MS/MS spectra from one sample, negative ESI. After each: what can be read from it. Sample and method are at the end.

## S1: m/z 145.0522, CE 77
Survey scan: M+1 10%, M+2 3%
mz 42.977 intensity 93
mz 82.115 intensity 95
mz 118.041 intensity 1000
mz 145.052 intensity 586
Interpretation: C7H5N4-; most likely C7H6N4 as [M-H]-. No structure assigned. (p = 0.94). Observed at 0.1 min.
Peak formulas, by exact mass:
- m/z 118.041 C6H4N3- (HCN lost)
- m/z 145.052 C7H5N4- (precursor)

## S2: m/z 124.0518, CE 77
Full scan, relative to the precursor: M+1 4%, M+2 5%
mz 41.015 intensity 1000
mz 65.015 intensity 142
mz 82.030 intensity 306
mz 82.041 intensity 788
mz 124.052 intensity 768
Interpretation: The ion is C5H6N3O-. (p = 1.00). Observed at 0.1 min.
Peak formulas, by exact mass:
- m/z 65.015 C3HN2- (C2H5NO lost)
- m/z 82.030 C4H4NO- (CH2N2 lost)
- m/z 82.041 C3H4N3- (C2H2O lost)
- m/z 124.052 C5H6N3O- (precursor)

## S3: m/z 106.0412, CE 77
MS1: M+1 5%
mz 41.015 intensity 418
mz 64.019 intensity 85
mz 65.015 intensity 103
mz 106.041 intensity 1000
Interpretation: The ion is C5H4N3-. (p = 1.00). Observed at 0.1 min.
Peak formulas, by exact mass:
- m/z 64.019 C4H2N- (CH2N2 lost)
- m/z 65.015 C3HN2- (C2H3N lost)
- m/z 106.041 C5H4N3- (precursor)

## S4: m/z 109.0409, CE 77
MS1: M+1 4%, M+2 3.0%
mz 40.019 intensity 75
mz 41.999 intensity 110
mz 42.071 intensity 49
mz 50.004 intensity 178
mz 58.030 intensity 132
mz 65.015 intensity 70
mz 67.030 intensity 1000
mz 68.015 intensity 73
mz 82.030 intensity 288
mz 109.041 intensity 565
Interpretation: C5H5N2O-; most likely C5H6N2O as [M-H]-. No structure assigned. (p = 0.99). Observed at 0.2 min.
Peak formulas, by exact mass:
- m/z 40.019 C2H2N- (C3H3NO lost)
- m/z 41.999 CNO- (C4H5N lost)
- m/z 50.004 C3N- (C2H5NO lost)
- m/z 65.015 C3HN2- (C2H4O lost)
- m/z 67.030 C3H3N2- (C2H2O lost)
- m/z 68.015 C3H2NO- (C2H3N lost)
- m/z 82.030 C4H4NO- (HCN lost)
- m/z 109.041 C5H5N2O- (precursor)
Ranked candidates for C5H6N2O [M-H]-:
- N-[(Z)-2-cyanoethenyl]acetamide, CC(=O)NC=CC#N 0.31
- N-(1-cyanoethenyl)acetamide, C=C(C#N)NC(C)=O 0.08
- not listed 0.61

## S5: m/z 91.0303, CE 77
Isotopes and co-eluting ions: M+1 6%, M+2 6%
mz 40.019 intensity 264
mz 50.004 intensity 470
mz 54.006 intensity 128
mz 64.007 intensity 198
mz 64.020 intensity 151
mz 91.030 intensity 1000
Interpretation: The ion is C5H3N2-. (p = 1.00). Observed at 0.2 min.
Peak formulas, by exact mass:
- m/z 50.004 C3N- (C2H3N lost)
- m/z 64.007 C3N2-•
- m/z 64.020 C4H2N- (HCN lost)
- m/z 91.030 C5H3N2- (precursor)

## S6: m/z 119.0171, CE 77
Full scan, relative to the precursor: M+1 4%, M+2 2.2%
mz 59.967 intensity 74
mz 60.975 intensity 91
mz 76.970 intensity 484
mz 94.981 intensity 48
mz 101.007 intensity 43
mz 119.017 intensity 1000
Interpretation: Best ion formula, uncertain: C4H7O2S-. Class: Sulfonyls. (p = 0.51). Observed at 0.2 min.
Peak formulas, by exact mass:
- m/z 60.975 CHOS- (C3H6O lost)
- m/z 76.970 CHO2S- (C3H6 lost)
- m/z 101.007 C4H5OS- (H2O lost)
- m/z 119.017 C4H7O2S- (precursor)

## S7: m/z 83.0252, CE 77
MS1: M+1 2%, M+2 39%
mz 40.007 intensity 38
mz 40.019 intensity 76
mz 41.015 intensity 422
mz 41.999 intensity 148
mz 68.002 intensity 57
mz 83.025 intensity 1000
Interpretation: C3H3N2O-; most likely C3H4N2O as [M-H]-. No structure assigned. (p = 0.98). Observed at 0.3 min.
Peak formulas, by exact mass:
- m/z 40.019 C2H2N- (HNCO lost)
- m/z 41.999 CNO- (C2H3N lost)
- m/z 68.002 C2N2O-•
- m/z 83.025 C3H3N2O- (precursor)
Ranked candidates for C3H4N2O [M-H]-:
- N-cyanoacetamide, CC(=O)NC#N 0.25
- not listed 0.75

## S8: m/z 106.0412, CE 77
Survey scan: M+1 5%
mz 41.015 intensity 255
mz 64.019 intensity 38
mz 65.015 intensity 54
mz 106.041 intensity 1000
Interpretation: C5H4N3-; most likely C5H5N3 as [M-H]-. No structure assigned. (p = 0.90). Observed at 0.4 min.
Peak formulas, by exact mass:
- m/z 64.019 C4H2N- (CH2N2 lost)
- m/z 65.015 C3HN2- (C2H3N lost)
- m/z 106.041 C5H4N3- (precursor)
Ranked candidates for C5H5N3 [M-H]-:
- 5-ethynyl-1H-imidazol-2-amine, C#Cc1cnc(N)[nH]1 0.11
- CC(CC#N)=NC#N (in silico) 0.04
- not listed 0.85

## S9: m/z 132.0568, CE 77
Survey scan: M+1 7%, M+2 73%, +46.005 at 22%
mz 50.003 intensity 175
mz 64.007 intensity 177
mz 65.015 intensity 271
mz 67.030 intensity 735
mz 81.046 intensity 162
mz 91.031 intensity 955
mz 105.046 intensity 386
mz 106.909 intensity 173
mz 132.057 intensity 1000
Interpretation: C7H6N3-; most likely C7H7N3 as [M-H]-. No structure assigned. (p = 0.99). Observed at 0.6 min.
Peak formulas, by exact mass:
- m/z 50.003 C3N- (C4H6N2 lost)
- m/z 64.007 C3N2-•
- m/z 65.015 C3HN2- (C4H5N lost)
- m/z 67.030 C3H3N2- (C4H3N lost)
- m/z 91.031 C5H3N2- (C2H3N lost)
- m/z 105.046 C6H5N2- (HCN lost)
- m/z 132.057 C7H6N3- (precursor)
Ranked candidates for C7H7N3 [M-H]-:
- imidazo[1,2-a]pyridin-5-amine, Nc1cccc2nccn12 0.09
- 1-(1H-pyrrol-2-yl)imidazole, c1c[nH]c(-n2ccnc2)c1 0.08
- 1-(1H-pyrrol-3-yl)imidazole, c1cn(-c2cc[nH]c2)cn1 0.03
- not listed 0.80

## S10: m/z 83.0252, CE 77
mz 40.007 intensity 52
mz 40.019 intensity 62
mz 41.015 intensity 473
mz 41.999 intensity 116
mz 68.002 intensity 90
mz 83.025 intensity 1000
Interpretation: C3H3N2O-; most likely C3H4N2O as [M-H]-. No structure assigned. (p = 0.98). Observed at 0.7 min.
Peak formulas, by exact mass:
- m/z 40.019 C2H2N- (HNCO lost)
- m/z 41.999 CNO- (C2H3N lost)
- m/z 68.002 C2N2O-•
- m/z 83.025 C3H3N2O- (precursor)
Ranked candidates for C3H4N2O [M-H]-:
- N-cyanoacetamide, CC(=O)NC#N 0.25
- not listed 0.75

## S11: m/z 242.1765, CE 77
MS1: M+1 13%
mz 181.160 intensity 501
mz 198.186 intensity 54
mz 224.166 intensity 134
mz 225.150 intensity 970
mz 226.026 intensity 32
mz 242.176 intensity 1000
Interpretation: C13H24NO3-; most likely C13H25NO3 as [M-H]-. No structure assigned. Class: Fatty Acyls. (p = 1.00). Observed at 0.7 min.
Peak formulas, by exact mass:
- m/z 181.160 C12H21O- (CH3NO2 lost)
- m/z 198.186 C12H24NO- (CO2 lost)
- m/z 224.166 C13H22NO2- (H2O lost)
- m/z 225.150 C13H21O3- (NH3 lost)
- m/z 242.176 C13H24NO3- (precursor)
Ranked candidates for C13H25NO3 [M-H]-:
- 13-amino-13-oxotridecanoic acid, NC(=O)CCCCCCCCCCCC(=O)O (in silico) 0.17
- not listed 0.83

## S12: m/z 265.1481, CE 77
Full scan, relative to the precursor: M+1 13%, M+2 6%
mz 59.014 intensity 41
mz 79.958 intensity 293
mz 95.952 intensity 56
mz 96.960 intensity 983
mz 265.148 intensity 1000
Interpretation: [M-H]- of C12H26O4S: Dodecyl sulfate, CCCCCCCCCCCCOS(=O)(=O)O, or an isomer much like it. Class: Organic sulfuric acids and derivatives. (p = 0.91). Observed at 0.8 min.
Peak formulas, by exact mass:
- m/z 59.014 C2H3O2-
- m/z 96.960 HO4S-
- m/z 265.148 C12H25O4S- (precursor)
Ranked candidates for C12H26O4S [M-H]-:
- Dodecyl sulfate, CCCCCCCCCCCCOS(=O)(=O)O 0.91
- not listed 0.09

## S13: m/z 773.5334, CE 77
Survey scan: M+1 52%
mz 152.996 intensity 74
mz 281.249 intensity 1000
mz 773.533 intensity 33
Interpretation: Lipid: PG 18:1_18:1 (C42H79O10P, [M-H]-). Observed at 0.8 min.
Peak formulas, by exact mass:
- m/z 152.996 C3H6O5P-
- m/z 281.249 C18H33O2-
- m/z 773.533 C42H78O10P- (precursor)

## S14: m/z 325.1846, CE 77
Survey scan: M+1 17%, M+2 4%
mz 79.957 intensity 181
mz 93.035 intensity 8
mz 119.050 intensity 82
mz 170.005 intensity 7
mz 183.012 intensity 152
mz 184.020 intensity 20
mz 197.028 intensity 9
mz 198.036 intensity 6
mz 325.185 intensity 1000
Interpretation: C18H29O3S-; most likely C18H30O3S as [M-H]-. No structure assigned. Class: Benzene and substituted derivatives. (p = 0.99). Observed at 0.8 min.
Peak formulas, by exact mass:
- m/z 93.035 C6H5O-
- m/z 119.050 C8H7O-
- m/z 183.012 C8H7O3S-
- m/z 184.020 C8H8O3S-•
- m/z 197.028 C9H9O3S-
- m/z 325.185 C18H29O3S- (precursor)
Ranked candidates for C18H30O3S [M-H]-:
- 4-dodecan-3-ylbenzenesulfonic acid, CCCCCCCCCC(CC)c1ccc(S(=O)(=O)O)cc1 0.14
- 2-dodecan-3-ylbenzenesulfonic acid, CCCCCCCCCC(CC)c1ccccc1S(=O)(=O)O 0.05
- 4-dodecan-2-ylbenzenesulfonic acid, CCCCCCCCCCC(C)c1ccc(S(=O)(=O)O)cc1 0.05
- not listed 0.76

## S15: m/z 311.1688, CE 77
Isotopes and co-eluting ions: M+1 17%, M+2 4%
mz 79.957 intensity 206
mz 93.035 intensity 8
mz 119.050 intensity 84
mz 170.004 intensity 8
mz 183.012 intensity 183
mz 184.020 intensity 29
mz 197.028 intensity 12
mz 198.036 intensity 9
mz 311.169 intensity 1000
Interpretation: C17H27O3S-; most likely C17H28O3S as [M-H]-. No structure assigned. Class: Benzene and substituted derivatives. (p = 1.00). Observed at 0.8 min.
Peak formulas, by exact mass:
- m/z 119.050 C8H7O-
- m/z 183.012 C8H7O3S-
- m/z 184.020 C8H8O3S-•
- m/z 197.028 C9H9O3S-
- m/z 311.169 C17H27O3S- (precursor)
Ranked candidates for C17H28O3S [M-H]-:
- 4-undecan-3-ylbenzenesulfonic acid, CCCCCCCCC(CC)c1ccc(S(=O)(=O)O)cc1 0.14
- 4-undecan-2-ylbenzenesulfonic acid, CCCCCCCCCC(C)c1ccc(S(=O)(=O)O)cc1 0.08
- not listed 0.78

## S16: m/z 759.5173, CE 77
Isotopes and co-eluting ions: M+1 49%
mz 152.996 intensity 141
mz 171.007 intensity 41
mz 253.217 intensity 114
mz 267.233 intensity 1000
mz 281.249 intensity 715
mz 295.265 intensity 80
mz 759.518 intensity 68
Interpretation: Head-group and chain ions give phosphatidylglycerol (or its isomer BMP): PG 17:1_18:1, C41H77O10P, [M-H]-. Observed at 0.8 min.
Peak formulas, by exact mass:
- m/z 152.996 C3H6O5P-
- m/z 171.007 C3H8O6P-
- m/z 253.217 C16H29O2-
- m/z 267.233 C17H31O2-
- m/z 281.249 C18H33O2-
- m/z 295.265 C19H35O2-
- m/z 759.518 C41H76O10P- (precursor)

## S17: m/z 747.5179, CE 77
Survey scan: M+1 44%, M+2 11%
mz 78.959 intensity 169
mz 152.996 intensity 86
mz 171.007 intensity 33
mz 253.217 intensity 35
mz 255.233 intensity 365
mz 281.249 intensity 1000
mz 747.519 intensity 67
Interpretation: phosphatidylglycerol (or its isomer BMP); PG 16:0_18:1; C40H77O10P; [M-H]-. Chain lengths come from the fragments; sn-positions and double-bond positions are open. Observed at 0.8 min.
Peak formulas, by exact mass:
- m/z 78.959 O3P-
- m/z 152.996 C3H6O5P-
- m/z 255.233 C16H31O2-
- m/z 281.249 C18H33O2-
- m/z 747.519 C40H76O10P- (precursor)

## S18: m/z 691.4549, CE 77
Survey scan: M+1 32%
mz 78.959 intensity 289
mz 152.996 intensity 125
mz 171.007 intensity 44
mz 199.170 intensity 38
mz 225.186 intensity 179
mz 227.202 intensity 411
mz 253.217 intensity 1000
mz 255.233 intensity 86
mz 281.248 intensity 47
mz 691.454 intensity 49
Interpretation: phosphatidylglycerol (or its isomer BMP); PG 14:0_16:1; C36H69O10P; [M-H]-. Observed at 0.8 min.
Peak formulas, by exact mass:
- m/z 78.959 O3P-
- m/z 152.996 C3H6O5P-
- m/z 171.007 C3H8O6P-
- m/z 225.186 C14H25O2-
- m/z 227.202 C14H27O2-
- m/z 253.217 C16H29O2-
- m/z 255.233 C16H31O2-
- m/z 281.248 C18H33O2-
- m/z 691.454 C36H68O10P- (precursor)

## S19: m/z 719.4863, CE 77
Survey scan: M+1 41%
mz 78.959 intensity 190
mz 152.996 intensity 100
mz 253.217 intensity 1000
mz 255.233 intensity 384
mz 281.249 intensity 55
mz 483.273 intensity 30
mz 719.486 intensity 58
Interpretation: PG 16:0_16:1, C38H73O10P, [M-H]-; phosphatidylglycerol (or its isomer BMP) by its class-specific fragments. Observed at 0.8 min.
Peak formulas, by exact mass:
- m/z 78.959 O3P-
- m/z 152.996 C3H6O5P-
- m/z 253.217 C16H29O2-
- m/z 255.233 C16H31O2-
- m/z 281.249 C18H33O2-
- m/z 719.486 C38H72O10P- (precursor)

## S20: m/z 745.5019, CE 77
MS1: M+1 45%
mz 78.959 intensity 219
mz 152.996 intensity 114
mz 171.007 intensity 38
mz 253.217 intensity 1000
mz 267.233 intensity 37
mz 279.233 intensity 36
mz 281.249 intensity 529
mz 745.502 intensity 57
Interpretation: Fragments are those of a phosphatidylglycerol (or its isomer BMP). Mass fits PG 16:1_18:1, C40H75O10P, as [M-H]-. Observed at 0.8 min.
Peak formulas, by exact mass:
- m/z 78.959 O3P-
- m/z 152.996 C3H6O5P-
- m/z 253.217 C16H29O2-
- m/z 281.249 C18H33O2-
- m/z 745.502 C40H74O10P- (precursor)

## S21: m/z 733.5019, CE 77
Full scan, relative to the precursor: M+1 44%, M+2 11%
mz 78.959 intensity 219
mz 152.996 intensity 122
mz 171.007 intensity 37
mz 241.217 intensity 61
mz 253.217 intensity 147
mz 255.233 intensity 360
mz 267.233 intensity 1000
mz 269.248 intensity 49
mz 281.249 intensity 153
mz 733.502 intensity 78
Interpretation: Fragments are those of a phosphatidylglycerol (or its isomer BMP). Mass fits PG 16:0_17:1, C39H75O10P, as [M-H]-. Double-bond positions are not determined. Observed at 0.8 min.
Peak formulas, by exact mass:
- m/z 78.959 O3P-
- m/z 152.996 C3H6O5P-
- m/z 241.217 C15H29O2-
- m/z 253.217 C16H29O2-
- m/z 255.233 C16H31O2-
- m/z 267.233 C17H31O2-
- m/z 269.248 C17H33O2-
- m/z 281.249 C18H33O2-
- m/z 733.502 C39H74O10P- (precursor)

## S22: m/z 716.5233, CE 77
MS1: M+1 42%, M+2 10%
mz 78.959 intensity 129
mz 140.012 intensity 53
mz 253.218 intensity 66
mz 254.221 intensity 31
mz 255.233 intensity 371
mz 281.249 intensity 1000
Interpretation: PE 16:0_18:1, C39H76NO8P, [M-H]-; phosphatidylethanolamine by its class-specific fragments. Chain lengths come from the fragments; sn-positions and double-bond positions are open. Observed at 0.9 min.
Peak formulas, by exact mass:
- m/z 78.959 O3P-
- m/z 140.012 C2H7NO4P-
- m/z 253.218 C16H29O2-
- m/z 255.233 C16H31O2-
- m/z 281.249 C18H33O2-

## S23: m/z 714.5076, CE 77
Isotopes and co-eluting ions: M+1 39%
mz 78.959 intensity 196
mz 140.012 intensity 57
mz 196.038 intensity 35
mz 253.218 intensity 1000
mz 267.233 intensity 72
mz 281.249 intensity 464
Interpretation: Lipid: PE 16:1_18:1 (C39H74NO8P, [M-H]-). Observed at 0.9 min.
Peak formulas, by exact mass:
- m/z 78.959 O3P-
- m/z 140.012 C2H7NO4P-
- m/z 253.218 C16H29O2-
- m/z 267.233 C17H31O2-
- m/z 281.249 C18H33O2-

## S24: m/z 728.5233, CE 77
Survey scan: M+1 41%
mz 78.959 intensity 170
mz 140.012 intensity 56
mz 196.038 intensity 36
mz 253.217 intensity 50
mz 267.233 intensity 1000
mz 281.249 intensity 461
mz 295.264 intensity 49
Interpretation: Fragments are those of a phosphatidylethanolamine. Mass fits PE 17:1_18:1, C40H76NO8P, as [M-H]-. Double-bond positions are not determined. Observed at 0.9 min.
Peak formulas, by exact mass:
- m/z 78.959 O3P-
- m/z 140.012 C2H7NO4P-
- m/z 253.217 C16H29O2-
- m/z 267.233 C17H31O2-
- m/z 281.249 C18H33O2-
- m/z 295.264 C19H35O2-

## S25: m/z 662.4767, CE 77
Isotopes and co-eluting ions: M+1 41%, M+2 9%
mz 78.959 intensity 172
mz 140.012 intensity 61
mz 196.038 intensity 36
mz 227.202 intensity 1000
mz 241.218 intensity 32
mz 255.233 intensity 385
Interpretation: Lipid: PE 14:0_16:0 (C35H70NO8P, [M-H]-). Observed at 0.9 min.
Peak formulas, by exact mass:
- m/z 78.959 O3P-
- m/z 140.012 C2H7NO4P-
- m/z 227.202 C14H27O2-
- m/z 255.233 C16H31O2-

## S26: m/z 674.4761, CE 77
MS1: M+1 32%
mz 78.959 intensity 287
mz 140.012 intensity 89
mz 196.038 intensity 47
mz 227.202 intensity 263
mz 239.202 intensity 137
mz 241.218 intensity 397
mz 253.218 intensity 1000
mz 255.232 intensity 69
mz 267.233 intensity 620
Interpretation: phosphatidylethanolamine; PE 31:1; C36H70NO8P; [M-H]-. Observed at 0.9 min.
Peak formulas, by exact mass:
- m/z 78.959 O3P-
- m/z 140.012 C2H7NO4P-
- m/z 196.038 C5H11NO5P-
- m/z 227.202 C14H27O2-
- m/z 239.202 C15H27O2-
- m/z 241.218 C15H29O2-
- m/z 253.218 C16H29O2-
- m/z 255.232 C16H31O2-
- m/z 267.233 C17H31O2-

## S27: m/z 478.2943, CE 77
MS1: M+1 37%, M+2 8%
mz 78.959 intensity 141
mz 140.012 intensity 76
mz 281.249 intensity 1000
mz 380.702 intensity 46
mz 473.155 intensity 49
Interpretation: LPE 18:1, C23H46NO7P, [M-H]-; lysophosphatidylethanolamine by its class-specific fragments. The chain is known only by its carbons and double bonds. Observed at 0.9 min.
Peak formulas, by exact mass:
- m/z 78.959 O3P-
- m/z 140.012 C2H7NO4P-
- m/z 281.249 C18H33O2-

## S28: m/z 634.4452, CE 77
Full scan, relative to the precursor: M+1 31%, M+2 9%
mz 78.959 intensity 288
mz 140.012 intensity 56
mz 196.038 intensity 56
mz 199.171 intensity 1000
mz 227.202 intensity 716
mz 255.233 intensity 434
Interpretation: Lipid: PE 28:0 (C33H66NO8P, [M-H]-). Observed at 0.9 min.
Peak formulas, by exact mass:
- m/z 78.959 O3P-
- m/z 140.012 C2H7NO4P-
- m/z 196.038 C5H11NO5P-
- m/z 199.171 C12H23O2-
- m/z 227.202 C14H27O2-
- m/z 255.233 C16H31O2-

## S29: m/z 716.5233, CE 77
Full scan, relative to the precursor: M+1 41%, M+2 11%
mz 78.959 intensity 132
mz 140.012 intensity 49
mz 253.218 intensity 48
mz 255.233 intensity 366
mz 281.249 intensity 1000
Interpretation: Lipid: PE 16:0_18:1 (C39H76NO8P, [M-H]-). Observed at 1.3 min.
Peak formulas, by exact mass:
- m/z 78.959 O3P-
- m/z 140.012 C2H7NO4P-
- m/z 253.218 C16H29O2-
- m/z 255.233 C16H31O2-
- m/z 281.249 C18H33O2-

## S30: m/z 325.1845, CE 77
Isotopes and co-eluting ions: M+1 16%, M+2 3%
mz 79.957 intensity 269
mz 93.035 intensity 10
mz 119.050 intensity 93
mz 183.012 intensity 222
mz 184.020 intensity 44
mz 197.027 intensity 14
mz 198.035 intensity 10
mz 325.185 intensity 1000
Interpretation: C18H29O3S-; most likely C18H30O3S as [M-H]-. No structure assigned. Class: Benzene and substituted derivatives. (p = 0.99). Observed at 1.3 min.
Peak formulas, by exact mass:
- m/z 119.050 C8H7O-
- m/z 183.012 C8H7O3S-
- m/z 184.020 C8H8O3S-•
- m/z 197.027 C9H9O3S-
- m/z 325.185 C18H29O3S- (precursor)
Ranked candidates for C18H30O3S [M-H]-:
- 4-dodecan-3-ylbenzenesulfonic acid, CCCCCCCCCC(CC)c1ccc(S(=O)(=O)O)cc1 0.14
- 2-dodecan-3-ylbenzenesulfonic acid, CCCCCCCCCC(CC)c1ccccc1S(=O)(=O)O 0.05
- 4-dodecan-2-ylbenzenesulfonic acid, CCCCCCCCCCC(C)c1ccc(S(=O)(=O)O)cc1 0.05
- not listed 0.76

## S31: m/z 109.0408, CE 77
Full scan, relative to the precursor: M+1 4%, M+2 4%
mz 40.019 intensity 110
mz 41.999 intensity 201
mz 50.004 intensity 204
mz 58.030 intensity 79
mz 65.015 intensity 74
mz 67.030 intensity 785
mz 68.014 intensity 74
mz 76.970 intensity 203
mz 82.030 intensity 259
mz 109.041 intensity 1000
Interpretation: C5H5N2O-; most likely C5H6N2O as [M-H]-. No structure assigned. (p = 0.99). Observed at 1.3 min.
Peak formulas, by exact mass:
- m/z 40.019 C2H2N- (C3H3NO lost)
- m/z 41.999 CNO- (C4H5N lost)
- m/z 50.004 C3N- (C2H5NO lost)
- m/z 65.015 C3HN2- (C2H4O lost)
- m/z 67.030 C3H3N2- (C2H2O lost)
- m/z 68.014 C3H2NO- (C2H3N lost)
- m/z 82.030 C4H4NO- (HCN lost)
- m/z 109.041 C5H5N2O- (precursor)
Ranked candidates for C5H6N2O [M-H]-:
- N-[(Z)-2-cyanoethenyl]acetamide, CC(=O)NC=CC#N 0.31
- N-(1-cyanoethenyl)acetamide, C=C(C#N)NC(C)=O 0.08
- not listed 0.61

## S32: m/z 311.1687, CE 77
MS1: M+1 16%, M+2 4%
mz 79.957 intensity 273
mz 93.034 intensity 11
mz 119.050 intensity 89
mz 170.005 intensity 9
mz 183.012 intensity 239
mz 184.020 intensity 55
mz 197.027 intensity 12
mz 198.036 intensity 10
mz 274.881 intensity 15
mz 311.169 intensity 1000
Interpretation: C17H27O3S-; most likely C17H28O3S as [M-H]-. No structure assigned. Class: Benzene and substituted derivatives. (p = 1.00). Observed at 1.3 min.
Peak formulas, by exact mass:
- m/z 119.050 C8H7O-
- m/z 183.012 C8H7O3S-
- m/z 184.020 C8H8O3S-•
- m/z 197.027 C9H9O3S-
- m/z 311.169 C17H27O3S- (precursor)
Ranked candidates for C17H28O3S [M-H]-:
- 4-undecan-3-ylbenzenesulfonic acid, CCCCCCCCC(CC)c1ccc(S(=O)(=O)O)cc1 0.14
- 4-undecan-2-ylbenzenesulfonic acid, CCCCCCCCCC(C)c1ccc(S(=O)(=O)O)cc1 0.08
- not listed 0.78

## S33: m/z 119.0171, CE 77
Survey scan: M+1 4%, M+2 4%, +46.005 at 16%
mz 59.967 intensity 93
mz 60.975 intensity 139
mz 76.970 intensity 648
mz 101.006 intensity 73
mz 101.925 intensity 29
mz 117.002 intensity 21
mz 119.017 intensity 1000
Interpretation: Best ion formula, uncertain: C4H7O2S-. Class: Sulfonyls. (p = 0.51). Observed at 1.4 min.
Peak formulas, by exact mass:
- m/z 60.975 CHOS- (C3H6O lost)
- m/z 76.970 CHO2S- (C3H6 lost)
- m/z 101.006 C4H5OS- (H2O lost)
- m/z 119.017 C4H7O2S- (precursor)

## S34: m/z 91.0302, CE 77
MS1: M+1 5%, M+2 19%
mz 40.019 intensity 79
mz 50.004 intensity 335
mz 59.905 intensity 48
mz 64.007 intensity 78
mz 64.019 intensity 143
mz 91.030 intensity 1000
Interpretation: The ion is C5H3N2-. (p = 1.00). Observed at 1.4 min.
Peak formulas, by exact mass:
- m/z 50.004 C3N- (C2H3N lost)
- m/z 64.007 C3N2-•
- m/z 64.019 C4H2N- (HCN lost)
- m/z 91.030 C5H3N2- (precursor)

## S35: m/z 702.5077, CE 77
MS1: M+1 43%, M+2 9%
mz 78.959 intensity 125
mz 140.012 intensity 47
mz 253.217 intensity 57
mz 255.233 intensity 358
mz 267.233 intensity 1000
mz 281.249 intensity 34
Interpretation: PE 16:0_17:1, C38H74NO8P, [M-H]-; phosphatidylethanolamine by its class-specific fragments. Observed at 1.4 min.
Peak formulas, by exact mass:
- m/z 78.959 O3P-
- m/z 140.012 C2H7NO4P-
- m/z 253.217 C16H29O2-
- m/z 255.233 C16H31O2-
- m/z 267.233 C17H31O2-

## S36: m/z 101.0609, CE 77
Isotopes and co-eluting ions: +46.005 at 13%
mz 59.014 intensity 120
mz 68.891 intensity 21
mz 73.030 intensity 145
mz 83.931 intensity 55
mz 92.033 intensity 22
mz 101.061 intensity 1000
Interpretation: C5H9O2-; most likely C5H10O2 as [M-H]-. No structure assigned. (p = 0.97). Observed at 1.4 min.
Peak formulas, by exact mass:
- m/z 59.014 C2H3O2- (C3H6 lost)
- m/z 73.030 C3H5O2- (C2H4 lost)
- m/z 101.061 C5H9O2- (precursor)
Ranked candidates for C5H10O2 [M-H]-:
- 2-methylbutanoate, CCC(C)C(=O)O 0.34
- Pivalic acid, CC(C)(C)C(=O)O 0.09
- Ethyl propionate, CCOC(=O)CC 0.06
- not listed 0.51

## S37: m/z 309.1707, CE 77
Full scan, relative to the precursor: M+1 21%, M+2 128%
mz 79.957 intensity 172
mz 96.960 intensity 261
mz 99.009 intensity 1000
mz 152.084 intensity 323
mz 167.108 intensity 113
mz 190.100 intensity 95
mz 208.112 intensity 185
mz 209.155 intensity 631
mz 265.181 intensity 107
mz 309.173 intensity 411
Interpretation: The ion is C17H25O5-. (p = 1.00). Observed at 1.5 min.
Peak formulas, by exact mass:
- m/z 99.009 C4H3O3-
- m/z 152.084 C9H12O2-•
- m/z 167.108 C10H15O2-
- m/z 208.112 C12H16O3-•
- m/z 209.155 C13H21O2-
- m/z 265.181 C16H25O3- (CO2 lost)
- m/z 309.173 C17H25O5- (precursor)

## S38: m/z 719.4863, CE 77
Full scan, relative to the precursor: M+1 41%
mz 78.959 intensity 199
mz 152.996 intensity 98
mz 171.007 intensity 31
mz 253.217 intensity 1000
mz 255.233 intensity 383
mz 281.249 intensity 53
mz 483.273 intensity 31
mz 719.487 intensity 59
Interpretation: Fragments are those of a phosphatidylglycerol (or its isomer BMP). Mass fits PG 16:0_16:1, C38H73O10P, as [M-H]-. Observed at 1.5 min.
Peak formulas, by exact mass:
- m/z 78.959 O3P-
- m/z 152.996 C3H6O5P-
- m/z 253.217 C16H29O2-
- m/z 255.233 C16H31O2-
- m/z 281.249 C18H33O2-
- m/z 719.487 C38H72O10P- (precursor)

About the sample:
Species: Escherichia coli
MS platform: Thermo Orbitrap Exploris 240
Time: 2 h
Material: bacterial cell pellet
Treatment: untreated growth control
Strain: clinical isolate
Run details: timepoint: 2h
Dataset: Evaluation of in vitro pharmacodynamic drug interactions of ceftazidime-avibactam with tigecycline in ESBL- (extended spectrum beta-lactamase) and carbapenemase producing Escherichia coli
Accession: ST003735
